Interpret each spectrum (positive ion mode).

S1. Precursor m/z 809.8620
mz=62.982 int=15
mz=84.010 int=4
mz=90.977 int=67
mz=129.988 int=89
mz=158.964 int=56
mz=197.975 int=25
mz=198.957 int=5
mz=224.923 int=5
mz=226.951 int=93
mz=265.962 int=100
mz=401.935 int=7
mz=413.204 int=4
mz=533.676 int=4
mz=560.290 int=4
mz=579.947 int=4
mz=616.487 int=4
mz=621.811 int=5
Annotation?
Unknown. RT = 13.7 min

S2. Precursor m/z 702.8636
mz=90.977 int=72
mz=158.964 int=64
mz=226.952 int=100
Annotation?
No annotation. RT = 13.7 min

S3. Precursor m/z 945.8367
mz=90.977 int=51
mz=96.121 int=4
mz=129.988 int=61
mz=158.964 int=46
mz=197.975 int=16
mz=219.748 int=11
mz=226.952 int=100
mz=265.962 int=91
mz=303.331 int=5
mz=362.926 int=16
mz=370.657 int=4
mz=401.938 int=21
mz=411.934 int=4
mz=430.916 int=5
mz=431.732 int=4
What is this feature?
No annotation. RT = 13.7 min

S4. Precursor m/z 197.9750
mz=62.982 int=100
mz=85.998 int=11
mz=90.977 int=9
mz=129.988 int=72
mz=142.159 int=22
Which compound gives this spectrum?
Unknown. RT = 13.7 min

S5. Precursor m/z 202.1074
mz=73.029 int=100 [C3H5O2+]
mz=84.081 int=3
mz=130.086 int=48 [C6H12NO2+ loss of C3H4O2]
mz=202.107 int=47 [precursor]
Identity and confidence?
Ion formula C9H16NO4+; adduct and structure open. Confidence 0.99. RT = 13.7 min

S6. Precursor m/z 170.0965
mz=62.983 int=1
mz=66.940 int=1
mz=92.050 int=13 [C6H6N+ loss of C6H6]
mz=93.058 int=13 [C6H7N+•]
mz=114.128 int=3
mz=124.087 int=1
mz=143.085 int=1 [C11H11+ loss of HCN]
mz=153.069 int=1 [C12H9+ loss of NH3]
mz=155.073 int=1
mz=170.096 int=100 [precursor]
What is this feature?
Ion formula C12H12N+; adduct and structure open. Confidence 1.00. RT = 13.7 min

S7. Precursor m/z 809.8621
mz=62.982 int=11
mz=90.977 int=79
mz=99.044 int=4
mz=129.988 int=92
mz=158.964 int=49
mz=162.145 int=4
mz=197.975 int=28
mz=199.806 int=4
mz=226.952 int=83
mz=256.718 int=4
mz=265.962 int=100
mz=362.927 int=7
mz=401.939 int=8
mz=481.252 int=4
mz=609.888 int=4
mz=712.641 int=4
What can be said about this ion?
No confident match or formula. RT = 13.8 min

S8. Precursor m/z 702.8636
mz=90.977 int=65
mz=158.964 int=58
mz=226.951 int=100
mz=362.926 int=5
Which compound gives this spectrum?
Unassigned. RT = 13.8 min

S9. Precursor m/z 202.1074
mz=73.029 int=100 [C3H5O2+]
mz=84.081 int=3
mz=130.086 int=49 [C6H12NO2+ loss of C3H4O2]
mz=161.082 int=4
mz=202.107 int=47 [precursor]
Identity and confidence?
Ion formula C9H16NO4+; adduct and structure open. Confidence 0.99. RT = 13.8 min

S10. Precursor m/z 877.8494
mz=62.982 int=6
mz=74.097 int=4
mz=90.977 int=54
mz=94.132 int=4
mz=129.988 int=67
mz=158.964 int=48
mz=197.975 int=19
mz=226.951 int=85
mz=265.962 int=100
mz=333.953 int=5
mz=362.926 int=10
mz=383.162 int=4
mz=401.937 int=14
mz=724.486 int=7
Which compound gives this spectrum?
Unassigned. RT = 13.8 min

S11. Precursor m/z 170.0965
mz=92.050 int=14 [C6H6N+ loss of C6H6]
mz=93.058 int=13 [C6H7N+•]
mz=114.128 int=4
mz=122.975 int=1
mz=147.809 int=1
mz=153.071 int=1 [C12H9+ loss of NH3]
mz=154.849 int=1
mz=170.096 int=100 [precursor]
Best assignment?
Ion formula C12H12N+; adduct and structure open. Confidence 1.00. RT = 13.8 min

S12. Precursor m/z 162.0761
mz=70.066 int=11 [C4H8N+ loss of C2H4O4]
mz=73.029 int=100 [C3H5O2+ loss of C3H7NO2]
mz=116.071 int=35 [C5H10NO2+ loss of CH2O2]
mz=162.076 int=5 [precursor]
Best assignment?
Ion formula C6H12NO4+; adduct and structure open. Confidence 0.99. RT = 13.8 min

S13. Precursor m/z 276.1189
mz=72.045 int=17 [C3H6NO+]
mz=73.029 int=100 [C3H5O2+]
mz=90.055 int=18 [C3H8NO2+]
mz=187.072 int=7 [C7H11N2O4+ loss of C3H7NO2]
mz=204.098 int=14 [C7H14N3O4+ loss of C3H4O2]
mz=230.112 int=6
mz=234.164 int=3
mz=276.119 int=90 [precursor]
Annotation?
Ion formula C10H18N3O6+; adduct and structure open. Confidence 0.96. RT = 13.8 min

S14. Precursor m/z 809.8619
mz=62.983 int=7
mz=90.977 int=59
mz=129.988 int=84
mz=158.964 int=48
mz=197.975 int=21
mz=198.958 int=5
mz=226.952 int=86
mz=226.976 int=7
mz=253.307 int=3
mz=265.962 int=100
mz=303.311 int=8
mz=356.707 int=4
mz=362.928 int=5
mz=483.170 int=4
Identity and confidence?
Unassigned. RT = 13.9 min

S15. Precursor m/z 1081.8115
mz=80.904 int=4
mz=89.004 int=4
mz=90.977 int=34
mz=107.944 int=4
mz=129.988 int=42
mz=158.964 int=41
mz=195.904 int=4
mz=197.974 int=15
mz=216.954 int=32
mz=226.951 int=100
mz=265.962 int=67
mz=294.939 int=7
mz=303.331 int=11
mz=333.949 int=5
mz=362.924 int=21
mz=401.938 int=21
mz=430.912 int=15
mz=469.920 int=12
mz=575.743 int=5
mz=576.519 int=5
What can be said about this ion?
Not annotated. RT = 13.9 min

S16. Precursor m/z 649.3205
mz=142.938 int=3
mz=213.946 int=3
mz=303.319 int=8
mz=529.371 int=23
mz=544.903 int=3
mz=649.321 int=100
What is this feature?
Unknown. RT = 13.9 min

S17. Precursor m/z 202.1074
mz=73.029 int=100 [C3H5O2+]
mz=130.086 int=47 [C6H12NO2+ loss of C3H4O2]
mz=161.083 int=5
mz=202.108 int=54 [precursor]
What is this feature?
Ion formula C9H16NO4+; adduct and structure open. Confidence 0.99. RT = 13.9 min

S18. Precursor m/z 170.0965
mz=92.050 int=13 [C6H6N+ loss of C6H6]
mz=93.058 int=12 [C6H7N+•]
mz=114.055 int=1
mz=114.128 int=3
mz=153.070 int=1 [C12H9+ loss of NH3]
mz=170.096 int=100 [precursor]
What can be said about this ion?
Ion formula C12H12N+; adduct and structure open. Confidence 1.00. RT = 13.9 min

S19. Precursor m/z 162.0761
mz=70.066 int=11 [C4H8N+ loss of C2H4O4]
mz=73.029 int=100 [C3H5O2+ loss of C3H7NO2]
mz=116.071 int=40 [C5H10NO2+ loss of CH2O2]
mz=162.076 int=6 [precursor]
What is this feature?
Ion formula C6H12NO4+; adduct and structure open. Confidence 0.99. RT = 13.9 min

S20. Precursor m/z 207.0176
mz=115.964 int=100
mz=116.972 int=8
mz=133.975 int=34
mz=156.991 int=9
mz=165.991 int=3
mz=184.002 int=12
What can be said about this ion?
Unknown. RT = 14.0 min

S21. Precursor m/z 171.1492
mz=55.055 int=10 [C4H7+]
mz=72.045 int=89 [C3H6NO+ loss of C6H13N]
mz=83.086 int=28 [C6H11+ loss of C3H8N2O]
mz=89.071 int=100 [C3H9N2O+ loss of C6H10]
mz=111.092 int=4
mz=171.149 int=89 [precursor]
What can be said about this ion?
Ion C9H19N2O+, likely [M+H]+ of C9H18N2O; structure open. Confidence 0.91. RT = 14.0 min.
Candidates for C9H18N2O [M+H]+, with the chance of each: 0.15 3-Cyclohexyl-1,1-dimethylurea, CN(C)C(=O)NC1CCCCC1; 0.85 not listed

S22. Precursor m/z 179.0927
mz=56.014 int=3
mz=68.050 int=7 [C4H6N+]
mz=95.061 int=30 [C5H7N2+ loss of C3H4N2O]
mz=97.040 int=5 [C4H5N2O+ loss of C4H6N2]
mz=110.072 int=3
mz=120.056 int=5 [C6H6N3+ loss of C2H5NO]
mz=137.082 int=100 [C6H9N4+ loss of C2H2O]
mz=179.093 int=14 [precursor]
Best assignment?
Ion formula C8H11N4O+; adduct and structure open. Confidence 1.00. RT = 14.1 min

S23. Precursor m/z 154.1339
mz=57.045 int=39 [C2H5N2+ loss of C6H11N]
mz=57.071 int=21 [C4H9+ loss of C4H7N3]
mz=71.061 int=3
mz=72.045 int=3
mz=72.081 int=3
mz=72.938 int=3
mz=81.045 int=9 [C4H5N2+ loss of C4H11N]
mz=98.072 int=100 [C4H8N3+ loss of C4H8]
mz=109.077 int=3
mz=111.092 int=6 [C6H11N2+ loss of C2H5N]
mz=112.087 int=6 [C5H10N3+ loss of C3H6]
mz=113.107 int=3
mz=136.087 int=3
mz=154.134 int=9 [precursor]
Best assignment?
Ion C8H16N3+, likely [M+H]+ of C8H15N3; structure open. Confidence 0.93. RT = 14.1 min

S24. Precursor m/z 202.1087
mz=68.050 int=3
mz=93.045 int=6 [C5H5N2+]
mz=120.056 int=12 [C6H6N3+ loss of C4H6N2]
mz=121.064 int=4
mz=161.082 int=100 [C8H9N4+ loss of C2H3N]
mz=179.093 int=11
mz=202.109 int=9 [precursor]
What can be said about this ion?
Ion formula C10H12N5+; adduct and structure open. Confidence 0.99. RT = 14.1 min

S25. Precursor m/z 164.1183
mz=54.035 int=10 [C3H4N+]
mz=55.038 int=6
mz=55.055 int=3 [C4H7+]
mz=72.938 int=5
mz=81.045 int=7 [C4H5N2+ loss of C5H9N]
mz=82.029 int=2
mz=82.048 int=4
mz=82.066 int=20 [C5H8N+ loss of C4H6N2]
mz=90.948 int=2
mz=113.964 int=12
mz=122.071 int=3 [C6H8N3+ loss of C3H6]
mz=123.092 int=48 [C7H11N2+ loss of C2H3N]
mz=131.974 int=8
mz=140.972 int=3
mz=164.118 int=100 [precursor]
What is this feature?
Ion formula C9H14N3+; adduct and structure open. Confidence 1.00. RT = 14.1 min

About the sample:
MS platform: Q Exactive HF
Preparation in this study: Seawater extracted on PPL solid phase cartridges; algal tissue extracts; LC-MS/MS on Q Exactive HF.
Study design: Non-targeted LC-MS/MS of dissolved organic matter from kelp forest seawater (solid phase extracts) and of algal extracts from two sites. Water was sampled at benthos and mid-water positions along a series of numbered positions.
Run type: pooled QC
Study: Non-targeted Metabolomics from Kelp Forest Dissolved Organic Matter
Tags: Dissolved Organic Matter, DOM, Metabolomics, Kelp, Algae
